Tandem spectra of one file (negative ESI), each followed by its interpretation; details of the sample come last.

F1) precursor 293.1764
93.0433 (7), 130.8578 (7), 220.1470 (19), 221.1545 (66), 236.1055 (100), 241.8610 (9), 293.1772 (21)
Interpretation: Likely formula C17H26O4 ([M-H]-, ion C17H25O4-). (p = 0.98). Eluted at 180 s. CE 25.
Candidates for C17H26O4 [M-H]-, with the chance of each: CC(C)(C)C1=CC(O)(CCC(=O)O)C=C(C(C)(C)C)C1=O, p=0.36; CCOC(=O)C1=CC(O)(C(C)(C)C)C(=O)C(C(C)(C)C)=C1, p=0.04; (3,5-ditert-butyl-4-hydroxyphenyl) 3-hydroxypropanoate, CC(C)(C)c1cc(OC(=O)CCO)cc(C(C)(C)C)c1O, p=0.04; something else, p=0.56

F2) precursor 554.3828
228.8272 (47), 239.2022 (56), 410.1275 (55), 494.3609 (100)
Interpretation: Ion formula C27H57NO8P-; adduct and structure open. Class: Glycerophospholipids. (p = 0.93). Eluted at 180 s. CE 25.

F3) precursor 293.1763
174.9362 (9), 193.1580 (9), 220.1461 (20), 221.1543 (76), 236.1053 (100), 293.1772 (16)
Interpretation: Likely formula C17H26O4 ([M-H]-, ion C17H25O4-). (p = 0.98). Eluted at 188 s. CE 25.
Candidates for C17H26O4 [M-H]-, with the chance of each: CC(C)(C)C1=CC(O)(CCC(=O)O)C=C(C(C)(C)C)C1=O, p=0.37; CCOC(=O)C1=CC(O)(C(C)(C)C)C(=O)C(C(C)(C)C)=C1, p=0.04; (3,5-ditert-butyl-4-hydroxyphenyl) 3-hydroxypropanoate, CC(C)(C)c1cc(OC(=O)CCO)cc(C(C)(C)C)c1O, p=0.04; something else, p=0.55

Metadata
Organism: Homo sapiens
Acquired on: Thermo Q Exactive Orbitrap
Run details: material: renal cancer cells; medium: DMEM with 10% fetal bovine serum; strain: RCC4; genotype: STBD1 knockdown (shSTBD1); extract: methanol-chloroform lipid extraction; method: negative ion mode
Dataset: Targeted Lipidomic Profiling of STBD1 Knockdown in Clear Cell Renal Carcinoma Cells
